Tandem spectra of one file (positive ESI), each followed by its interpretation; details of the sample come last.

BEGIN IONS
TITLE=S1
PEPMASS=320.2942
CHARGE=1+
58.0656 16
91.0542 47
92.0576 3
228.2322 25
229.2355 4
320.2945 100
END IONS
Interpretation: Likely formula C21H38NO ([M]+, ion C21H38NO+). Class: Benzene and substituted derivatives. Retention 3.8 min.
Fragment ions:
  58.0656 = C3H8N+
  91.0542 = C7H7+
  228.2322 = C14H30NO+
  320.2945 = precursor
Possible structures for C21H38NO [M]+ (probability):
  benzyl-(12-hydroxydodecyl)-dimethylazanium, C[N+](C)(CCCCCCCCCCCCO)Cc1ccccc1, p=0.48
  benzyl-(2-hydroxydodecyl)-dimethylazanium, CCCCCCCCCCC(O)C[N+](C)(C)Cc1ccccc1, p=0.12
  benzyl-(11-hydroxydodecyl)-dimethylazanium, CC(O)CCCCCCCCCC[N+](C)(C)Cc1ccccc1, p=0.10
  other, p=0.30

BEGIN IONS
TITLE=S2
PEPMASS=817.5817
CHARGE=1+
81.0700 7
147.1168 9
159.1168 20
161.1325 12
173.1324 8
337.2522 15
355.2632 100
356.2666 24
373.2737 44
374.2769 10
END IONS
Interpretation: Ion formula C48H81O10+; adduct and structure open. Class: Steroids and steroid derivatives. Retention 3.9 min.
Fragment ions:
  81.0700 = C6H9+
  147.1168 = C11H15+
  159.1168 = C12H15+
  161.1325 = C12H17+
  173.1324 = C13H17+
  337.2522 = C24H33O+
  355.2632 = C24H35O2+
  373.2737 = C24H37O3+
Possible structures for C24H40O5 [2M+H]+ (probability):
  Muricholic acid, CC(CCC(=O)O)C1CCC2C3C(O)C(O)C4CC(O)CCC4(C)C3CCC12C, p=0.30
  other, p=0.70

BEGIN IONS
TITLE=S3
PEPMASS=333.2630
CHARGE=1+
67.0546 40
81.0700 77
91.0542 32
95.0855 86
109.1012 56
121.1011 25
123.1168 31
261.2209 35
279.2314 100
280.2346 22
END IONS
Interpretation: Likely formula C18H36O5 ([M+H]+, ion C18H37O5+). Class: Fatty Acyls. Retention 3.7 min.
Fragment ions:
  67.0546 = C5H7+
  81.0700 = C6H9+
  91.0542 = C7H7+
  95.0855 = C7H11+
  109.1012 = C8H13+
  121.1011 = C9H13+
  123.1168 = C9H15+
  261.2209 = C18H29O+
  279.2314 = C18H31O2+
Possible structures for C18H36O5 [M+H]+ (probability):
  CCCCCC(O)C(O)CC(O)CCCCCCCCC(=O)O (in silico), p=0.05
  9,10,13-trihydroxystearic acid, CCCCCC(O)CCC(O)C(O)CCCCCCCC(=O)O, p=0.04
  9,12,13-trihydroxyoctadecanoic acid, CCCCCC(O)C(O)CCC(O)CCCCCCCC(=O)O (in silico), p=0.03
  other, p=0.88

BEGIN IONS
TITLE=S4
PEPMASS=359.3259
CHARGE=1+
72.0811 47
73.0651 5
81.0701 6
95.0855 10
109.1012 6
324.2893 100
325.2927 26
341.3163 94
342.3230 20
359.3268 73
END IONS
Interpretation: Likely formula C20H42N2O3 ([M+H]+, ion C20H43N2O3+). Retention 4.0 min.
Fragment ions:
  72.0811 = C4H10N+
  73.0651 = C4H9O+
  81.0701 = C6H9+
  95.0855 = C7H11+
  109.1012 = C8H13+
  324.2893 = C20H38NO2+
  341.3163 = C20H41N2O2+
  359.3268 = precursor
Possible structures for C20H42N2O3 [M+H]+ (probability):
  NCCCCNC(=O)CCCCCCCCC(O)CCCCCCO (in silico), p=0.09
  NCCCCNC(=O)CCCCCCCC(O)CCCCCCCO (in silico), p=0.07
  other, p=0.84

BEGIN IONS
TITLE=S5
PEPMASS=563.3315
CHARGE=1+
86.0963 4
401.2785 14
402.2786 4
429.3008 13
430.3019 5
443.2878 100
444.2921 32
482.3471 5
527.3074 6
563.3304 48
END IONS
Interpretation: Unassigned. Retention 3.8 min.

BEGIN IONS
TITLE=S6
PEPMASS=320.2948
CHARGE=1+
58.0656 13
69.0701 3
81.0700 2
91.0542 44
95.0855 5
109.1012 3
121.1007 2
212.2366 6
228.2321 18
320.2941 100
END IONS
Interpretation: Likely formula C21H38NO ([M]+, ion C21H38NO+). Class: Benzene and substituted derivatives. Retention 4.1 min.
Fragment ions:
  58.0656 = C3H8N+
  69.0701 = C5H9+
  81.0700 = C6H9+
  91.0542 = C7H7+
  95.0855 = C7H11+
  109.1012 = C8H13+
  121.1007 = C9H13+
  212.2366 = C14H30N+
  228.2321 = C14H30NO+
  320.2941 = precursor
Possible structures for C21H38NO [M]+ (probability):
  benzyl-(12-hydroxydodecyl)-dimethylazanium, C[N+](C)(CCCCCCCCCCCCO)Cc1ccccc1, p=0.48
  benzyl-(2-hydroxydodecyl)-dimethylazanium, CCCCCCCCCCC(O)C[N+](C)(C)Cc1ccccc1, p=0.12
  benzyl-(11-hydroxydodecyl)-dimethylazanium, CC(O)CCCCCCCCCC[N+](C)(C)Cc1ccccc1, p=0.10
  other, p=0.30

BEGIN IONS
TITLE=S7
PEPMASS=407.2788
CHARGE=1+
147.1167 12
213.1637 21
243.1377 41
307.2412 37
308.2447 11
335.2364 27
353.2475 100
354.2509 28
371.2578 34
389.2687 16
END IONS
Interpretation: Neutral formula C24H38O5 ([M+H]+); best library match 3-alpha-7-beta-12-keto, SMILES C12(C)CCC(O)CC1CC(O)C1C2CC(=O)C2(C)C(C(C)CCC(=O)O)CCC12. (Steroids and steroid derivatives). Retention 4.0 min.
Fragment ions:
  147.1167 = C11H15+
  213.1637 = C16H21+
  307.2412 = C23H31+
  335.2364 = C24H31O+
  353.2475 = C24H33O2+
  371.2578 = C24H35O3+
  389.2687 = C24H37O4+

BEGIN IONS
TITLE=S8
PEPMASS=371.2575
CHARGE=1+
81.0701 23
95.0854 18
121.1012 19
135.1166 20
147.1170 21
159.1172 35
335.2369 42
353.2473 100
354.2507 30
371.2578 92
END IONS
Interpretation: Ion formula C24H35O3+; adduct and structure open. Class: Steroids and steroid derivatives. Retention 4.2 min.
Fragment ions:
  81.0701 = C6H9+
  95.0854 = C7H11+
  121.1012 = C9H13+
  135.1166 = C10H15+
  147.1170 = C11H15+
  159.1172 = C12H15+
  335.2369 = C24H31O+
  353.2473 = C24H33O2+
  371.2578 = precursor

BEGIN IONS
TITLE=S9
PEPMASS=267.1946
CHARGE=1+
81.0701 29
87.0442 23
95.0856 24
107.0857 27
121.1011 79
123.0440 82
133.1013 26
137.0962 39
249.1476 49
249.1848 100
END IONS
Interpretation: Ion formula C16H27O3+; adduct and structure open. Retention 3.8 min.
Fragment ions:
  81.0701 = C6H9+
  87.0442 = C4H7O2+
  95.0856 = C7H11+
  107.0857 = C8H11+
  121.1011 = C9H13+
  123.0440 = C7H7O2+
  133.1013 = C10H13+
  137.0962 = C9H13O+
  249.1848 = C16H25O2+

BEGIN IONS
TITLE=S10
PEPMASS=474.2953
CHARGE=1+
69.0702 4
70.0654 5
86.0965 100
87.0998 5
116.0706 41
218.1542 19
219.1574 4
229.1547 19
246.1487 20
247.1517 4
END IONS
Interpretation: Ion formula C26H40N3O5+; adduct and structure open. Class: Carboxylic acids and derivatives. Retention 4.2 min.
Fragment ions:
  69.0702 = C5H9+
  70.0654 = C4H8N+
  86.0965 = C5H12N+
  116.0706 = C5H10NO2+
  218.1542 = C14H20NO+
  229.1547 = C11H21N2O3+
  246.1487 = C15H20NO2+

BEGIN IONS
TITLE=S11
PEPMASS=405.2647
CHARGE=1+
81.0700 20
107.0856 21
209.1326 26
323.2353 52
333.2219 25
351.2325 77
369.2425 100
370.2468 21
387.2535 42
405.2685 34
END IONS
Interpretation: Likely formula C24H36O5 ([M+H]+, ion C24H37O5+). Class: Steroids and steroid derivatives. Retention 3.8 min.
Fragment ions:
  81.0700 = C6H9+
  107.0856 = C8H11+
  209.1326 = C16H17+
  323.2353 = C23H31O+
  333.2219 = C24H29O+
  351.2325 = C24H31O2+
  369.2425 = C24H33O3+
  387.2535 = C24H35O4+
Possible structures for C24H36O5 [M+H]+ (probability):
  7beta-hydroxy-3,12-dioxo-5beta-cholan-24-oate, CC(CCC(=O)O)C1CCC2C3C(O)CC4CC(=O)CCC4(C)C3CC(=O)C12C, p=0.10
  other, p=0.90

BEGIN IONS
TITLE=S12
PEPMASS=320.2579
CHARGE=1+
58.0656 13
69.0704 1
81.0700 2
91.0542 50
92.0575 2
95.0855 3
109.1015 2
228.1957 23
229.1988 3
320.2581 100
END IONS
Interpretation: Likely formula C20H34NO2 ([M]+, ion C20H34NO2+). Class: Benzene and substituted derivatives. Retention 3.5 min.
Fragment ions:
  58.0656 = C3H8N+
  81.0700 = C6H9+
  91.0542 = C7H7+
  95.0855 = C7H11+
  228.1957 = C13H26NO2+
  320.2581 = precursor
Possible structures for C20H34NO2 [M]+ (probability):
  C[N+](C)(CCCCCCCCCCC(=O)O)Cc1ccccc1 (in silico), p=0.17
  other, p=0.83

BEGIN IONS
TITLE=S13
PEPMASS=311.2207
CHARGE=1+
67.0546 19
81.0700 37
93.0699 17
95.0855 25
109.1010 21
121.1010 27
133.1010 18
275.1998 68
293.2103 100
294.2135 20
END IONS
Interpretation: Ion formula C18H31O4+; adduct and structure open. Retention 3.7 min.
Fragment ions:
  67.0546 = C5H7+
  81.0700 = C6H9+
  93.0699 = C7H9+
  95.0855 = C7H11+
  109.1010 = C8H13+
  121.1010 = C9H13+
  133.1010 = C10H13+
  275.1998 = C18H27O2+
  293.2103 = C18H29O3+

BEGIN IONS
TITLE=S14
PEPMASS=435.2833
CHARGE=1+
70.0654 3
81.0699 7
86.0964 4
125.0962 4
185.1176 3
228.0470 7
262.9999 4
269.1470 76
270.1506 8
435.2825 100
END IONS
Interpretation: No confident match or formula. Retention 3.6 min.

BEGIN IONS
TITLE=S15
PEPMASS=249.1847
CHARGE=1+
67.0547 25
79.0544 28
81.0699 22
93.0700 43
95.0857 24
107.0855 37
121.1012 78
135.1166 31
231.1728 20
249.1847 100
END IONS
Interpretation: Ion formula C16H25O2+; adduct and structure open. Retention 3.8 min.
Fragment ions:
  67.0547 = C5H7+
  79.0544 = C6H7+
  81.0699 = C6H9+
  93.0700 = C7H9+
  95.0857 = C7H11+
  107.0855 = C8H11+
  121.1012 = C9H13+
  135.1166 = C10H15+
  231.1728 = C16H23O+
  249.1847 = precursor

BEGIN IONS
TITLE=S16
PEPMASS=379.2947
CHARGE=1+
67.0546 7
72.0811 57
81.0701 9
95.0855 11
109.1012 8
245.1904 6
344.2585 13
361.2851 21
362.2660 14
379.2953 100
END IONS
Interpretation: Likely formula C22H38N2O3 ([M+H]+, ion C22H39N2O3+). Retention 3.8 min.
Fragment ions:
  67.0546 = C5H7+
  72.0811 = C4H10N+
  81.0701 = C6H9+
  95.0855 = C7H11+
  109.1012 = C8H13+
  245.1904 = C17H25O+
  344.2585 = C22H34NO2+
  361.2851 = C22H37N2O2+
  379.2953 = precursor

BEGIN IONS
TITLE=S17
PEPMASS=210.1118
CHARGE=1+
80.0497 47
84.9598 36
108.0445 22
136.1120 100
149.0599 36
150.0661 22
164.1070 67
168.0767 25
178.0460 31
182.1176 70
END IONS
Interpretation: Likely formula C11H15NO3 ([M+H]+, ion C11H16NO3+). Retention 3.7 min.
Fragment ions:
  80.0497 = C5H6N+
  108.0445 = C6H6NO+
  136.1120 = C9H14N+
  149.0599 = C9H9O2+
  164.1070 = C10H14NO+
  182.1176 = C10H16NO2+
Possible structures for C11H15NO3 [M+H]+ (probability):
  2-(2-formylpyrrol-1-yl)-4-methylpentanoic acid, CC(C)CC(C(=O)O)n1cccc1C=O, p=0.44
  2-(2-formylpyrrol-1-yl)-3-methylpentanoic acid, CCC(C)C(C(=O)O)n1cccc1C=O, p=0.10
  6-(5-formyl-1H-pyrrol-2-yl)hexanoic acid, O=Cc1ccc(CCCCCC(=O)O)[nH]1, p=0.05
  CCCCC(C(=O)O)n1cccc1C=O (in silico), p=0.03
  other, p=0.38

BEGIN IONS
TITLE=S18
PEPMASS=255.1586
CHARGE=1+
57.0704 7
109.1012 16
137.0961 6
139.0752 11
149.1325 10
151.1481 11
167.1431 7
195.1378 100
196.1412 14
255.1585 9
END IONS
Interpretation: Likely formula C14H22O4 ([M+H]+, ion C14H23O4+). Retention 4.2 min.
Fragment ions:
  57.0704 = C4H9+
  109.1012 = C8H13+
  137.0961 = C9H13O+
  139.0752 = C8H11O2+
  149.1325 = C11H17+
  151.1481 = C11H19+
  167.1431 = C11H19O+
  195.1378 = C12H19O2+
  255.1585 = precursor

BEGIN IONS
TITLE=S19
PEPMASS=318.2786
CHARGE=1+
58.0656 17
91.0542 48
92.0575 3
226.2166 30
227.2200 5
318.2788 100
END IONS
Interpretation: Likely formula C21H36NO ([M]+, ion C21H36NO+). Class: Benzene and substituted derivatives. Retention 3.9 min.
Fragment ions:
  58.0656 = C3H8N+
  91.0542 = C7H7+
  226.2166 = C14H28NO+
  318.2788 = precursor
Possible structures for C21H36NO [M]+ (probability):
  CC(=O)CCCCCCCCCC[N+](C)(C)Cc1ccccc1 (in silico), p=0.23
  other, p=0.77

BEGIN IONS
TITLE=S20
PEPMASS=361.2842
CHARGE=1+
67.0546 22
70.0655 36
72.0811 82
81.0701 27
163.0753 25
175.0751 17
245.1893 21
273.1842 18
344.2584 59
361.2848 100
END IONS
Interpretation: Ion formula C22H37N2O2+; adduct and structure open. Retention 3.9 min.
Fragment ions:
  67.0546 = C5H7+
  70.0655 = C4H8N+
  72.0811 = C4H10N+
  81.0701 = C6H9+
  163.0753 = C10H11O2+
  175.0751 = C11H11O2+
  245.1893 = C17H25O+
  273.1842 = C18H25O2+
  344.2584 = C22H34NO2+
  361.2848 = precursor

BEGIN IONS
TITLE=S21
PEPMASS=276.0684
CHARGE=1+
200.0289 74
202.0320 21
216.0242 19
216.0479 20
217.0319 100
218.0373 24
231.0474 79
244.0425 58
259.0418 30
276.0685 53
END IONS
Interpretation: Ion formula C14H14NO3S+; adduct and structure open. Retention 3.6 min.
Fragment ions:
  200.0289 = C12H8OS+•
  216.0242 = C12H8O2S+•
  216.0479 = C12H10NOS+
  217.0319 = C12H9O2S+
  231.0474 = C13H11O2S+
  244.0425 = C13H10NO2S+
  259.0418 = C14H11O3S+
  276.0685 = precursor

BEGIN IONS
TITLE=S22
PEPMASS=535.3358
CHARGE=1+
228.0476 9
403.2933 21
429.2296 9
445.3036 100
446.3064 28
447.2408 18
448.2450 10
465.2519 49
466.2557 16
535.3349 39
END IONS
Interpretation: Unassigned. Retention 4.1 min.

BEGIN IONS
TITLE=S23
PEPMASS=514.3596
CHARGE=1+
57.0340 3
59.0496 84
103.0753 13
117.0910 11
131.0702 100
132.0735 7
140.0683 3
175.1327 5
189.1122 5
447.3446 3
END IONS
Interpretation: Likely formula C24H48O10 ([M+NH4]+, ion C24H52NO10+). Retention 4.0 min.
Fragment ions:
  59.0496 = C3H7O+
  103.0753 = C5H11O2+
  117.0910 = C6H13O2+
  131.0702 = C6H11O3+
  175.1327 = C9H19O3+
  189.1122 = C9H17O4+
Possible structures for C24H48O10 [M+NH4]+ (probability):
  CC(O)COC(C)COC(C)COC(C)COC(C)COC(C)COC(C)COC(C)C(=O)O (in silico), p=0.16
  CC(O)COC(C)COC(C)COC(C)C(=O)OC(C)COC(C)COC(C)COC(C)CO, p=0.08
  CC(O)COC(C)COC(C)COC(C)COC(C)COC(C)COC(C)COCCC(=O)O, p=0.04
  other, p=0.72

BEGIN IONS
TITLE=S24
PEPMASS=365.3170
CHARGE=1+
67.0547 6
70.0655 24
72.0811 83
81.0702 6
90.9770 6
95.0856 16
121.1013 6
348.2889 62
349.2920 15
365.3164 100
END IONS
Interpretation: Ion formula probably C22H41N2O2+. Retention 4.0 min.
Fragment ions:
  67.0547 = C5H7+
  70.0655 = C4H8N+
  72.0811 = C4H10N+
  81.0702 = C6H9+
  95.0856 = C7H11+
  121.1013 = C9H13+
  348.2889 = C22H38NO2+
  365.3164 = precursor

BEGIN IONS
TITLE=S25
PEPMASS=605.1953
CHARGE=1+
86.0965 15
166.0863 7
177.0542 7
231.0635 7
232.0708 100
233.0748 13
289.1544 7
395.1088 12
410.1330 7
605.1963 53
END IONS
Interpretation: Unknown. Retention 3.8 min.

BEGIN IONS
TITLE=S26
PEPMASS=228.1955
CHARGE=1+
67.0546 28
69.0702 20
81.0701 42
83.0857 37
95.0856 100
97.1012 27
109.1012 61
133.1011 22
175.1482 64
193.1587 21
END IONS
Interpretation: Ion formula C13H26NO2+; adduct and structure open. Class: Fatty Acyls. Retention 4.1 min.
Fragment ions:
  67.0546 = C5H7+
  69.0702 = C5H9+
  81.0701 = C6H9+
  83.0857 = C6H11+
  95.0856 = C7H11+
  97.1012 = C7H13+
  109.1012 = C8H13+
  133.1011 = C10H13+
  175.1482 = C13H19+
  193.1587 = C13H21O+

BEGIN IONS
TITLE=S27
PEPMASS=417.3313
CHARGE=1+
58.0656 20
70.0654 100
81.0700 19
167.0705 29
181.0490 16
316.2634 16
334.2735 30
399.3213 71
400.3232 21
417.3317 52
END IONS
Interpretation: C22H45N2O5+ fits the precursor and fragments; [M+H]+ of C22H44N2O5. Structure not assigned. Retention 3.6 min.
Fragment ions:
  58.0656 = C3H8N+
  70.0654 = C4H8N+
  81.0700 = C6H9+
  167.0705 = C9H11O3+
  181.0490 = C9H9O4+
  316.2634 = C21H34NO+
  334.2735 = C21H36NO2+
  399.3213 = C22H43N2O4+
  417.3317 = precursor

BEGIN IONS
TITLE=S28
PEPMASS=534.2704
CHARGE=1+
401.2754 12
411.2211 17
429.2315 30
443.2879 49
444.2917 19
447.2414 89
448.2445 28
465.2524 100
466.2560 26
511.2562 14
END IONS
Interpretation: No confident match or formula. Retention 3.9 min.

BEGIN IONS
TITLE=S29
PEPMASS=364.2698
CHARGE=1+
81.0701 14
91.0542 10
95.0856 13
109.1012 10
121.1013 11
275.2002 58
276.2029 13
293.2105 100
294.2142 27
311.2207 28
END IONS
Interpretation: Likely formula C18H34O6 ([M+NH4]+, ion C18H38NO6+). Class: Fatty Acyls. Retention 3.7 min.
Fragment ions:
  81.0701 = C6H9+
  91.0542 = C7H7+
  95.0856 = C7H11+
  109.1012 = C8H13+
  121.1013 = C9H13+
  275.2002 = C18H27O2+
  293.2105 = C18H29O3+
  311.2207 = C18H31O4+
Possible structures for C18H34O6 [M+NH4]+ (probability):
  Phloionic acid, O=C(O)CCCCCCCC(O)C(O)CCCCCCCC(=O)O, p=0.46
  other, p=0.54

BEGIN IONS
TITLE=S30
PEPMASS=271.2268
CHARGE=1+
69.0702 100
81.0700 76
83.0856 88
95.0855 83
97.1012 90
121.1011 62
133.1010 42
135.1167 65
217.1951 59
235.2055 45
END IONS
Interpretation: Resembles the [M+H]+ spectrum of 12-Hydroxy lauric acid (O=C(O)CCCCCCCCCCCO, m/z 217.1798); the precursor differs by +C4H6. So [M+H]+ of C16H30O3. The formula is firmer than the structure. Retention 3.9 min.
Fragment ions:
  69.0702 = C5H9+
  81.0700 = C6H9+
  83.0856 = C6H11+
  95.0855 = C7H11+
  97.1012 = C7H13+
  121.1011 = C9H13+
  133.1010 = C10H13+
  135.1167 = C10H15+
  217.1951 = C16H25+
  235.2055 = C16H27O+

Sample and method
Organism or sample type: Mus musculus
Instrument: Q Exactive
Strain: C57BL/6N
Method: C18 UHPLC, Q Exactive, positive mode
Material: feces
Study: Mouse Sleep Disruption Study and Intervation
